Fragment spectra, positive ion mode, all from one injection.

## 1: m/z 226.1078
strong (>30%): 84.0809 [C5H10N+] 96.0444 [C5H6NO+] 226.1070 [C11H16NO4+ (precursor)]
medium (5-30%): 85.0649 [C5H9O+] 101.0598 [C5H9O2+] 126.0551 [C6H8NO2+] 130.0863 [C6H12NO2+] 180.1012 [C10H14NO2+]
weak (<5%): 67.0545 [C5H7+] 70.0653 [C4H8N+] 85.0841 108.0442 [C6H6NO+] 110.0713 114.0660 166.0856 [C9H12NO2+] 167.0813 208.0964 [C11H14NO3+] 209.1285
Call: Ion formula C11H16NO4+; adduct and structure open. RT 0.3 min.

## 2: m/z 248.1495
strong (>30%): 85.0285 [C4H5O2+] 248.1497 [C11H22NO5+ (precursor)]
medium (5-30%): 60.0812 [C3H10N+] 72.0811 [C4H10N+] 84.0808 [C5H10N+] 86.0966 [C5H12N+] 96.0444 [C5H6NO+] 101.0596 [C5H9O2+] 103.0390 [C4H7O3+] 130.0865 [C6H12NO2+] 149.0126 184.0599 189.0755 [C8H13O5+]
Call: Lipid: CAR 4:0;O (C11H21NO5, [M+H]+). RT 0.3 min.

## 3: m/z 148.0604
strong (>30%): 84.0445 [C4H6NO+]
medium (5-30%): 60.0812 84.0809 102.0550 [C4H8NO2+] 130.0499 [C5H8NO3+]
weak (<5%): 148.0602 [C5H10NO4+ (precursor)]
Call: C5H9NO4, seen as [M+H]+. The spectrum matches glutamic acid, C(=O)(O)C(N)CCC(=O)O (MSI level 2). RT 0.3 min.

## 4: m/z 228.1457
strong (>30%): 70.0654 [C4H8N+] 169.0971 [C8H13N2O2+] 228.1452 [C9H18N5O2+ (precursor)]
medium (5-30%): 72.0811 [C4H10N+] 82.0656 [C5H8N+] 84.0809 [C5H10N+] 96.0444 [C5H6NO+] 98.0603 [C5H8NO+] 110.0602 [C6H8NO+] 112.0870 [C5H10N3+] 114.0662 [C4H8N3O+] 116.0709 [C5H10NO2+] 141.1019 [C7H13N2O+] 168.1132 [C8H14N3O+] 182.0803 183.1129 210.0752 211.1202
Call: Ion C9H18N5O2+, likely [M+H]+ of C9H17N5O2; structure open. RT 0.3 min.
Chance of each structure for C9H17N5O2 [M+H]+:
- CC1NC(=O)C(CCCNC(=N)N)NC1=O (in silico) 15%
- not listed 85%

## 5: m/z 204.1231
strong (>30%): 85.0285 [C4H5O2+] 204.1227 [C9H18NO4+ (precursor)]
medium (5-30%): 60.0812 [C3H10N+] 145.0495 [C6H9O4+]
weak (<5%): 144.1018 [C7H14NO2+]
Call: Ion formula C9H18NO4+; adduct and structure open. RT 0.3 min.
Chance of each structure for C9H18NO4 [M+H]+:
- Acetylcarnitine, CC(=O)OC(CC(=O)O)C[N+](C)(C)C 30%
- not listed 70%

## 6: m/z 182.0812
strong (>30%): 87.0441 [C4H7O2+] 96.0444 [C5H6NO+] 136.0757 [C8H10NO+] 165.0546 [C9H9O3+] 182.0809 [C9H12NO3+ (precursor)]
medium (5-30%): 91.0543 [C7H7+] 119.0492 [C8H7O+] 123.0440 [C7H7O2+] 147.0439 [C9H7O2+]
weak (<5%): 159.0132 164.0699 [C9H10NO2+]
Call: Ion formula C9H12NO3+; adduct and structure open. RT 0.3 min.

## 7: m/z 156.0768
strong (>30%): 110.0713 [C5H8N3+ histidine immonium] 138.0550
medium (5-30%): 83.0605 [C4H7N2+] 95.0603 [C5H7N2+] 132.9583 137.0708 156.0771 [C6H10N3O2+ (precursor)]
weak (<5%): 72.0810 [C4H10N+]
Call: histidine, NC(Cc1c[nH]cn1)C(=O)O; C6H9N3O2, [M+H]+. No standard was run. RT 0.3 min.
Chance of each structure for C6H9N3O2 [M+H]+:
- histidine, NC(Cc1c[nH]cn1)C(=O)O 94%
- not listed 6%

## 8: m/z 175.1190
strong (>30%): 60.0561 70.0654 [C4H8N+] 116.0706 [C5H10NO2+] 175.1190 [C6H15N4O2+ (precursor)]
medium (5-30%): 72.0810 [C4H10N+] 98.0602 112.0869 [C5H10N3+] 130.0974 [C5H12N3O+] 158.0925 [C6H12N3O2+]
weak (<5%): 87.0442 157.1087 [C6H13N4O+]
Call: Arginine, C6H14N4O2, [M+H]+, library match (level 2). SMILES C(=O)(O)C(N)CCCNC(=N)N. RT 0.3 min.

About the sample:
Sample origin: Rattus
Acquired on: Q Exactive
Preparation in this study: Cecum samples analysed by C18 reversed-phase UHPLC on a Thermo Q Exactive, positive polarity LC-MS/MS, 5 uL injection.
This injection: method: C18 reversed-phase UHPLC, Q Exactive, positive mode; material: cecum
Project: SEED - Rat Cecum
